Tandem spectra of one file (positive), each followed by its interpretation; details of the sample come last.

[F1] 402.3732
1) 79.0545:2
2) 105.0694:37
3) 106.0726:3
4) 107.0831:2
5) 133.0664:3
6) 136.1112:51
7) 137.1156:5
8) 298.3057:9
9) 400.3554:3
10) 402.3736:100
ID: Ion C27H48NO+, likely [M+H]+ of C27H47NO; structure open. (p = 0.98). Retention 10.5 min.
Ranked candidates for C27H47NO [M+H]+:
CCCCCCCCCCCCCCCCCC(=O)N(C)CCc1ccccc1 (in silico): 0.22
other: 0.78
Peak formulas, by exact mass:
105.0694 C8H9+
136.1112 C9H14N+
402.3736 precursor

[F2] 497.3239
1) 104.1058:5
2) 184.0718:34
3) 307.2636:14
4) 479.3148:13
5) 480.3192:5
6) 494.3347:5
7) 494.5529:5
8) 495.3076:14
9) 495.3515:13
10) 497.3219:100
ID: No confident match or formula. Retention 8.2 min.

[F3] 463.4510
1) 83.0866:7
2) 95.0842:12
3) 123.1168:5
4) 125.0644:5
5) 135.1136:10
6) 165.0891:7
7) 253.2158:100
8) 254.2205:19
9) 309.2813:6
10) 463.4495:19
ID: Ion formula C31H59O2+; adduct and structure open. Another ion of the same compound would help confirm this. (p = 0.95). Retention 10.6 min.
Peak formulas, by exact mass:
123.1168 C9H15+
253.2158 C16H29O2+
463.4495 precursor

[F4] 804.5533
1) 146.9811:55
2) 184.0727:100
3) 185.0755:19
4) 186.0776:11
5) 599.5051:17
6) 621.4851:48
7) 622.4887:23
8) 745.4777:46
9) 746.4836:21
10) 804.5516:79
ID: Ion formula C44H80NNaO8P+; adduct and structure open. Class: Glycerophospholipids. (p = 0.98). Retention 9.3 min.
Peak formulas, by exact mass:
146.9811 C2H5NaO4P+
745.4777 C41H71NaO8P+ (C3H9N lost)
804.5516 precursor

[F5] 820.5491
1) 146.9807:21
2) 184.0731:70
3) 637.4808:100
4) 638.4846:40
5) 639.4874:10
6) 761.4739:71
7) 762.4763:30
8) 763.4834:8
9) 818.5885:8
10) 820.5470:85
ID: Ion C44H80NNaO9P+, likely [M+Na]+ of C44H80NO9P; structure open. (p = 0.94). Retention 9.3 min.
Peak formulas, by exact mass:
146.9807 C2H5NaO4P+
761.4739 C41H71NaO9P+ (C3H9N lost)
763.4834 C41H73NaO9P+ (C3H7N lost)
820.5470 precursor

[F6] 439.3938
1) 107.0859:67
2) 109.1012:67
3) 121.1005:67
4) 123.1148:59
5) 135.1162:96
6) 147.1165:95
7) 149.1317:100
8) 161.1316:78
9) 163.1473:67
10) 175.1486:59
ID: Ion formula C31H51O+; adduct and structure open. (p = 1.00). Retention 10.3 min.
Peak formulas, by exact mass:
107.0859 C8H11+
109.1012 C8H13+
121.1005 C9H13+
135.1162 C10H15+
147.1165 C11H15+
149.1317 C11H17+
161.1316 C12H17+
163.1473 C12H19+
175.1486 C13H19+

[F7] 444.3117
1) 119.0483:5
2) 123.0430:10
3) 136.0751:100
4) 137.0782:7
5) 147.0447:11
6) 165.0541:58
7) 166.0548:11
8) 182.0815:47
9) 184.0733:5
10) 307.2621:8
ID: Lipid FA 18:2 amide of tyrosine (C27H41NO4, [M+H]+), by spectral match. Retention 7.8 min.
Peak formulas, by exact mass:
119.0483 C8H7O+
123.0430 C7H7O2+
136.0751 C8H10NO+
165.0541 C9H9O3+
182.0815 C9H12NO3+

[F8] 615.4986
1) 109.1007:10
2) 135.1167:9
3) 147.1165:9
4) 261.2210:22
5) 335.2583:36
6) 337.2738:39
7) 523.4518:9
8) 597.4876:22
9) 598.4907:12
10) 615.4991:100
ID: Best ion formula, uncertain: C39H67O5+. Retention 9.9 min.
Peak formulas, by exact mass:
109.1007 C8H13+
135.1167 C10H15+
147.1165 C11H15+
261.2210 C18H29O+
335.2583 C21H35O3+
337.2738 C21H37O3+
523.4518 C36H59O2+ (C3H8O3 lost)
597.4876 C39H65O4+ (H2O lost)
598.4907 C39H66O4+•
615.4991 precursor

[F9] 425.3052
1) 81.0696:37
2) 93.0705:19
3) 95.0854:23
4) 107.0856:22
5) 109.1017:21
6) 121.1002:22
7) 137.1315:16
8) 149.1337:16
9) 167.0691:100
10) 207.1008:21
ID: Ion formula C28H41O3+; adduct and structure open. (p = 1.00). Retention 9.5 min.
Ranked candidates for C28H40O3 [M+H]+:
COC1=CC(=O)C(C)=C(CC=C(C)CCC=C(C)CCC=C(C)CCC=C(C)C)C1=O: 0.26
other: 0.74
Peak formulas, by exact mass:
81.0696 C6H9+
93.0705 C7H9+
95.0854 C7H11+
107.0856 C8H11+
109.1017 C8H13+
121.1002 C9H13+
137.1315 C10H17+
167.0691 C9H11O3+
207.1008 C12H15O3+

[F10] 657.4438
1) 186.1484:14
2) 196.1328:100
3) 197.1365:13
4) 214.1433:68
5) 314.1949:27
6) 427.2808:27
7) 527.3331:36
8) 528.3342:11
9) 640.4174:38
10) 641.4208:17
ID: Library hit: Enniatin B; C33H57N3O9; [M+NH4]+; C1(C(C)C)C(=O)OC(C(C)C)C(=O)N(C)C(C(C)C)C(=O)OC(C(C)C)C(=O)N(C)C(C(C)C)C(=O)OC(C(C)C)C(=O)N1C. Retention 7.9 min.
Peak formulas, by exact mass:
186.1484 C10H20NO2+
196.1328 C11H18NO2+
214.1433 C11H20NO3+
314.1949 C16H28NO5+
427.2808 C22H39N2O6+
640.4174 C33H58N3O9+ (NH3 lost)

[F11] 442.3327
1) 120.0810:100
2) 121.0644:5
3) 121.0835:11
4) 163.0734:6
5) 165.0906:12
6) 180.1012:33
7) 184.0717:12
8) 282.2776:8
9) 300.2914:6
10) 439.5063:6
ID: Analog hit: FA 18:2 amide of phenylalanine | [M+H]+ | delta +14.0157 | +CH2. (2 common, 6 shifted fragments) So [M+H]+ of C28H43NO3. Likely change: one more CH2 (methylated form or homolog). The scaffold is a hypothesis. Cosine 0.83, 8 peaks. Retention 9.1 min.
Peak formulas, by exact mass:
120.0810 C8H10N+
121.0644 C8H9O+
180.1012 C10H14NO2+

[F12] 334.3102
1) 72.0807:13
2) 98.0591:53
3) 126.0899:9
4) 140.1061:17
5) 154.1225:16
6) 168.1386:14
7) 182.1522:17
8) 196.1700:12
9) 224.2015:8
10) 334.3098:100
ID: Ion formula C22H40NO+; adduct and structure open. (p = 1.00). Retention 9.1 min.
Peak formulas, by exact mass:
72.0807 C4H10N+
98.0591 C5H8NO+
140.1061 C8H14NO+
154.1225 C9H16NO+
168.1386 C10H18NO+
196.1700 C12H22NO+
224.2015 C14H26NO+
334.3098 precursor

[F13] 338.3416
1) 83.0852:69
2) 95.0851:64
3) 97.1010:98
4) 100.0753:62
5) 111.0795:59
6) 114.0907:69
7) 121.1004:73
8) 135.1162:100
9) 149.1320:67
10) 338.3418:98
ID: FA 22:1 amide, C22H43NO, [M+H]+ (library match). Retention 9.7 min.
Peak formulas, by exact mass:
83.0852 C6H11+
95.0851 C7H11+
97.1010 C7H13+
100.0753 C5H10NO+
111.0795 C7H11O+
114.0907 C6H12NO+
121.1004 C9H13+
135.1162 C10H15+
149.1320 C11H17+
338.3418 precursor

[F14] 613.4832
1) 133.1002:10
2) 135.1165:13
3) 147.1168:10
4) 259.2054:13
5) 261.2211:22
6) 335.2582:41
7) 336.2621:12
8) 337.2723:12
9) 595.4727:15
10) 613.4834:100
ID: Ion C39H65O5+, likely [M+H]+ of C39H64O5; structure open. (p = 0.95). Retention 9.6 min.
Peak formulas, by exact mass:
133.1002 C10H13+
135.1165 C10H15+
147.1168 C11H15+
259.2054 C18H27O+
261.2211 C18H29O+
335.2582 C21H35O3+
337.2723 C21H37O3+
595.4727 C39H63O4+ (H2O lost)
613.4834 precursor

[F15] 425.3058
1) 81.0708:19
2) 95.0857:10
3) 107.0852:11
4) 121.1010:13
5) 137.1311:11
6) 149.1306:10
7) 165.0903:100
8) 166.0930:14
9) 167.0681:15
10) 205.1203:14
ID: Ion formula C28H41O3+; adduct and structure open. (p = 0.97). Retention 9.7 min.
Peak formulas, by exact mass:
95.0857 C7H11+
107.0852 C8H11+
121.1010 C9H13+
137.1311 C10H17+
165.0903 C10H13O2+

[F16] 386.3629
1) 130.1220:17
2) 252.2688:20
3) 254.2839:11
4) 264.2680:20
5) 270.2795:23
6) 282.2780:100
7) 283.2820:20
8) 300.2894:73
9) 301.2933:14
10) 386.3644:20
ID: Ion C23H48NO3+, likely [M+H]+ of C23H47NO3; structure open. (p = 0.72). Retention 7.7 min.
Peak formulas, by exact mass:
130.1220 C7H16NO+
252.2688 C17H34N+
254.2839 C17H36N+
270.2795 C17H36NO+
282.2780 C18H36NO+
300.2894 C18H38NO2+ (C5H10O lost)
386.3644 precursor

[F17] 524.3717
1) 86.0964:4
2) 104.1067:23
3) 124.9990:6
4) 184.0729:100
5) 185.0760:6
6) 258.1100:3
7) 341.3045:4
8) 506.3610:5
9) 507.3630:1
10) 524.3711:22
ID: Fragments are those of a lysophosphatidylcholine. Mass fits LPC 18:0, C26H54NO7P, as [M+H]+. The spectrum gives chain length, not branching or attachment site. Retention 7.7 min.
Peak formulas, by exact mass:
104.1067 C5H14NO+
124.9990 C2H6O4P+
184.0729 C5H15NO4P+
341.3045 C21H41O3+
506.3610 C26H53NO6P+ (H2O lost)
524.3711 precursor

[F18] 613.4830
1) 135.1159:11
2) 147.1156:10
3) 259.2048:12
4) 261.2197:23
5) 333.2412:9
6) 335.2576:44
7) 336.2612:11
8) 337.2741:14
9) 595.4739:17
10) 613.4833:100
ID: Ion C39H65O5+, likely [M+H]+ of C39H64O5; structure open. (p = 0.95). Retention 9.6 min.
Peak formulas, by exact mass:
135.1159 C10H15+
147.1156 C11H15+
259.2048 C18H27O+
261.2197 C18H29O+
333.2412 C21H33O3+
335.2576 C21H35O3+
337.2741 C21H37O3+
613.4833 precursor

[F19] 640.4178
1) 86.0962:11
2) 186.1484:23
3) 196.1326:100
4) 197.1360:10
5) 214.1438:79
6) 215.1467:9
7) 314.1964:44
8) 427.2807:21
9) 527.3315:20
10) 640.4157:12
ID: C33H57N3O9, seen as [M+H]+. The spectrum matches Enniatin B, CC(C)C1OC(=O)C(C(C)C)N(C)C(=O)C(C(C)C)OC(=O)C(C(C)C)N(C)C(=O)C(C(C)C)OC(=O)C(C(C)C)N(C)C1=O (MSI level 2). Retention 7.9 min.
Peak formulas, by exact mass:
86.0962 C5H12N+
186.1484 C10H20NO2+
196.1326 C11H18NO2+
214.1438 C11H20NO3+
314.1964 C16H28NO5+
427.2807 C22H39N2O6+
527.3315 C27H47N2O8+
640.4157 precursor

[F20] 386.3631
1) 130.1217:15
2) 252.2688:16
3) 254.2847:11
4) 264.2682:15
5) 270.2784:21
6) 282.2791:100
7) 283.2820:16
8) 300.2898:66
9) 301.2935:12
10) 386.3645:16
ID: Ion C23H48NO3+, likely [M+H]+ of C23H47NO3; structure open. (p = 0.73). Retention 7.8 min.
Peak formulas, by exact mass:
130.1217 C7H16NO+
252.2688 C17H34N+
254.2847 C17H36N+
270.2784 C17H36NO+
282.2791 C18H36NO+
300.2898 C18H38NO2+ (C5H10O lost)
386.3645 precursor

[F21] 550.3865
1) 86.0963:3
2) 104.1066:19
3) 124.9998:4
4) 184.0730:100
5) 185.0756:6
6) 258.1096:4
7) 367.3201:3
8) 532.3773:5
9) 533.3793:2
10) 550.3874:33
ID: [M+H]+ of LPC 20:1, C28H56NO7P (rule-based lipid annotation). Retention 7.8 min.
Peak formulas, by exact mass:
104.1066 C5H14NO+
124.9998 C2H6O4P+
184.0730 C5H15NO4P+
258.1096 C8H21NO6P+
532.3773 C28H55NO6P+ (H2O lost)
550.3874 precursor

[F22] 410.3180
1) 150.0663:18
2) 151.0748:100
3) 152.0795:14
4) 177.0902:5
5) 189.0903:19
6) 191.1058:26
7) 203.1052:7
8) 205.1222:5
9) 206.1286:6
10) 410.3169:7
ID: Precursor ion composition C28H42O2+; no structure assigned. Retention 9.8 min.
Peak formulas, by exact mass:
150.0663 C9H10O2+•
151.0748 C9H11O2+
177.0902 C11H13O2+
189.0903 C12H13O2+
191.1058 C12H15O2+
203.1052 C13H15O2+
205.1222 C13H17O2+
410.3169 precursor

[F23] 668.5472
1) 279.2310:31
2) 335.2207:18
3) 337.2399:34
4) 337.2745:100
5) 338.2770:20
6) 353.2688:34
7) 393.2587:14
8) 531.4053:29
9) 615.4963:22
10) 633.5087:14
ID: Ion formula C39H74NO7+; adduct and structure open. (p = 0.98). Retention 10.0 min.
Peak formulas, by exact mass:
279.2310 C18H31O2+
335.2207 C20H31O4+
337.2399 C23H31NO+•
337.2745 C21H37O3+
353.2688 C21H37O4+
615.4963 C39H67O5+ (2 H2O + NH3 lost)
633.5087 C39H69O6+ (H2O + NH3 lost)

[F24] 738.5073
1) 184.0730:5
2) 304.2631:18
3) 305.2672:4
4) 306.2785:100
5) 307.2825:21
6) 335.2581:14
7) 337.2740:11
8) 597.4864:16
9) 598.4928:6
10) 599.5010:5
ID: Ion C41H73NO8P+, likely [M+H]+ of C41H72NO8P; structure open. Class: Glycerophospholipids. (p = 0.99). Retention 9.1 min.
Peak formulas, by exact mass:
184.0730 C5H15NO4P+
304.2631 C20H34NO+
306.2785 C20H36NO+
335.2581 C21H35O3+
337.2740 C21H37O3+
597.4864 C39H65O4+
598.4928 C35H69NO4P+
599.5010 C39H67O4+

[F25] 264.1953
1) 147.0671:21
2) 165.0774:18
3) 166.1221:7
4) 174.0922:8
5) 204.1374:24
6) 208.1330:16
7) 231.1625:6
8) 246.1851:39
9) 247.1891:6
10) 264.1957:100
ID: Ion C16H26NO2+, likely [M+H]+ of C16H25NO2; structure open. (p = 0.88). Retention 7.6 min.
Peak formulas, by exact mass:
147.0671 C9H9NO+•
165.0774 C9H11NO2+•
166.1221 C10H16NO+ (C6H10O lost)
204.1374 C13H18NO+ (C3H8O lost)
208.1330 C12H18NO2+ (C4H8 lost)
246.1851 C16H24NO+ (H2O lost)
264.1957 precursor

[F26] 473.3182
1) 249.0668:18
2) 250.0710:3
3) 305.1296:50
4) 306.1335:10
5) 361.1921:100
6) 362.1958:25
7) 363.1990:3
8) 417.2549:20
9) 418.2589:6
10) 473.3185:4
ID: Ion C29H46O3P+, likely [M+H]+ of C29H45O3P; structure open. Class: Benzene and substituted derivatives. (p = 0.94). Retention 9.8 min.
Ranked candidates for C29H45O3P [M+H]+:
CC(C)(C)c1ccc(OP(C)(=O)Oc2ccc(C(C)(C)C)cc2C(C)(C)C)c(C(C)(C)C)c1: 0.25
bis(2,4-ditert-butylphenyl) methyl phosphite, COP(Oc1ccc(C(C)(C)C)cc1C(C)(C)C)Oc1ccc(C(C)(C)C)cc1C(C)(C)C: 0.14
Cc1cc(C(C)(C)C)c(OP(O)Oc2ccc(C(C)(C)C)cc2C(C)(C)C)c(C(C)(C)C)c1: 0.11
other: 0.50
Peak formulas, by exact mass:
249.0668 C13H14O3P+
305.1296 C17H22O3P+
361.1921 C21H30O3P+
417.2549 C25H38O3P+ (C4H8 lost)
473.3185 precursor

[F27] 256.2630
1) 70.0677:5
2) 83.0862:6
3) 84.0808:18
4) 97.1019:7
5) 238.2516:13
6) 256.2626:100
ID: Ion C16H34NO+, likely [M+H]+ of C16H33NO; structure open. (p = 0.97). Retention 9.2 min.
Ranked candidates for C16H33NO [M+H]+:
1-aminohexadec-3-en-2-ol, CCCCCCCCCCCCC=CC(O)CN: 0.09
2-(tetradec-1-enylamino)ethanol, CCCCCCCCCCCCC=CNCCO: 0.03
other: 0.88
Peak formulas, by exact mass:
83.0862 C6H11+
84.0808 C5H10N+
97.1019 C7H13+
238.2516 C16H32N+ (H2O lost)
256.2626 precursor

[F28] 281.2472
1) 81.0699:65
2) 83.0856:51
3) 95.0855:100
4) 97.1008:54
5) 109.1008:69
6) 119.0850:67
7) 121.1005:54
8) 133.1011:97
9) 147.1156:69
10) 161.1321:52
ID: Ion formula C18H33O2+; adduct and structure open. Class: Fatty Acyls. (p = 1.00). Retention 8.6 min.
Peak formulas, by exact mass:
81.0699 C6H9+
83.0856 C6H11+
95.0855 C7H11+
97.1008 C7H13+
109.1008 C8H13+
119.0850 C9H11+
121.1005 C9H13+
133.1011 C10H13+
147.1156 C11H15+

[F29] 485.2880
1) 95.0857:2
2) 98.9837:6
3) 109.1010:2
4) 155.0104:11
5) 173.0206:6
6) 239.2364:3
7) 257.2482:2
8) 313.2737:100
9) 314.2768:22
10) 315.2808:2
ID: Lipid LPG 16:0 (C22H45O9P, [M+H]+), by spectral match. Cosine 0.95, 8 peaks. Retention 7.1 min.
Peak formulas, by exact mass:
109.1010 C8H13+
155.0104 C3H8O5P+
173.0206 C3H10O6P+
239.2364 C16H31O+
257.2482 C16H33O2+
313.2737 C19H37O3+

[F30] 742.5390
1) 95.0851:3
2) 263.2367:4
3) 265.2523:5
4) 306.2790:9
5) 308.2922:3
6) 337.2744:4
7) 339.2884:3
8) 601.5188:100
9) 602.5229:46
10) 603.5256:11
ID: phosphatidylethanolamine; PE 36:3; C41H76NO8P; [M+H]+. Retention 9.4 min.
Peak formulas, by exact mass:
263.2367 C18H31O+
265.2523 C18H33O+
306.2790 C20H36NO+
601.5188 C39H69O4+

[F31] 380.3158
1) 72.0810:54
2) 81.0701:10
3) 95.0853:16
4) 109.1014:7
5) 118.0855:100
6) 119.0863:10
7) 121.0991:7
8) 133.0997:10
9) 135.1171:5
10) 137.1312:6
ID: Ion C23H42NO3+, likely [M+H]+ of C23H41NO3; structure open. Class: Carboxylic acids and derivatives. (p = 0.93). Retention 8.4 min.
Peak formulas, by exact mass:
72.0810 C4H10N+
81.0701 C6H9+
95.0853 C7H11+
109.1014 C8H13+
118.0855 C5H12NO2+
135.1171 C10H15+
137.1312 C10H17+

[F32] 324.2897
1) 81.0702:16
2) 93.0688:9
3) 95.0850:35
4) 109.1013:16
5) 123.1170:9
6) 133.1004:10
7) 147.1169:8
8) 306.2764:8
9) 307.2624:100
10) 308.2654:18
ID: Ion formula C20H38NO2+; adduct and structure open. (p = 1.00). Retention 7.1 min.
Peak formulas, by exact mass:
81.0702 C6H9+
93.0688 C7H9+
95.0850 C7H11+
109.1013 C8H13+
123.1170 C9H15+
133.1004 C10H13+
147.1169 C11H15+
307.2624 C20H35O2+ (NH3 lost)

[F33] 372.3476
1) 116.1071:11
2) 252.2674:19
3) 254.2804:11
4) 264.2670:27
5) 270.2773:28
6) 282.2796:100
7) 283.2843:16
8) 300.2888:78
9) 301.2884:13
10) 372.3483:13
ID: Ion C22H46NO3+, likely [M+H]+ of C22H45NO3; structure open. (p = 0.92). Retention 7.5 min.
Peak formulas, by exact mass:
116.1071 C6H14NO+
252.2674 C17H34N+
270.2773 C17H36NO+
282.2796 C18H36NO+ (C4H10O2 lost)
300.2888 C18H38NO2+ (C4H8O lost)
301.2884 C22H37+ (H9NO3 lost)
372.3483 precursor

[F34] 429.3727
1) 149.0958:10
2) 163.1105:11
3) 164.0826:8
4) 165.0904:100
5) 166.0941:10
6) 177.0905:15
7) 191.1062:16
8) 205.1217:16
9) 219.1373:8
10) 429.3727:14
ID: Ion formula C29H49O2+; adduct and structure open. Class: Prenol lipids. (p = 0.96). Retention 10.5 min.
Peak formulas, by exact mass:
149.0958 C10H13O+
163.1105 C11H15O+
165.0904 C10H13O2+
177.0905 C11H13O2+
191.1062 C12H15O2+
205.1217 C13H17O2+
219.1373 C14H19O2+
429.3727 precursor

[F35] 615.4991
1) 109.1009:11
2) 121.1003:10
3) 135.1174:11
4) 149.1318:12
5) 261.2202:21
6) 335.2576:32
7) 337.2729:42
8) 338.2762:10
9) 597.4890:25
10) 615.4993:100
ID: Ion formula C39H67O5+; adduct and structure open. (p = 1.00). Retention 10.0 min.
Peak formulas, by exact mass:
109.1009 C8H13+
121.1003 C9H13+
135.1174 C10H15+
149.1318 C11H17+
261.2202 C18H29O+
335.2576 C21H35O3+
337.2729 C21H37O3+
597.4890 C39H65O4+ (H2O lost)
615.4993 precursor

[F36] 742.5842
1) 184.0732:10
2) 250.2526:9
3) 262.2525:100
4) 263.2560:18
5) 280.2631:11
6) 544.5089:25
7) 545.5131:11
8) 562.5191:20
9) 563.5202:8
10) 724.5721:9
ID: Ion C42H80NO9+, likely [M+H]+ of C42H79NO9; structure open. (p = 0.99). Retention 10.5 min.
Peak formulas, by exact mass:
250.2526 C17H32N+
262.2525 C18H32N+
280.2631 C18H34NO+
544.5089 C36H66NO2+
562.5191 C36H68NO3+
724.5721 C42H78NO8+ (H2O lost)

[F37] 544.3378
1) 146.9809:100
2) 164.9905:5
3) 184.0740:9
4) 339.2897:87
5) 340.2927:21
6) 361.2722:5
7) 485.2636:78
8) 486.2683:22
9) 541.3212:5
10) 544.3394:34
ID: Ion C26H52NNaO7P+, likely [M+Na]+ of C26H52NO7P; structure open. (p = 0.96). Retention 7.1 min.
Peak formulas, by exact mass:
146.9809 C2H5NaO4P+
339.2897 C21H39O3+
485.2636 C23H43NaO7P+ (C3H9N lost)
544.3394 precursor

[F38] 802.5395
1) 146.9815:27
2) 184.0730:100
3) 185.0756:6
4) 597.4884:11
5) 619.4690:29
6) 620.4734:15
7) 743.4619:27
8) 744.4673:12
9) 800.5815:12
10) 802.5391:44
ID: Ion formula C44H78NNaO8P+; adduct and structure open. Class: Glycerophospholipids. (p = 0.94). Retention 10.7 min.
Peak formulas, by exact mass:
146.9815 C2H5NaO4P+
620.4734 C35H68NNaO4P+
743.4619 C41H69NaO8P+ (C3H9N lost)
802.5391 precursor

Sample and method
Source given for the study: food metagenome
MS platform: maXis
Sample: setting: solid material, frozen; extract: ethanol-water (19:1); food category: food_source_plant; method: C18 reverse phase UHPLC, ESI positive, Bruker maXis impact HD; material: Grain_mixture_only_brewing
Dataset: GFOP - Food - Beverage - Data set 1
Accession: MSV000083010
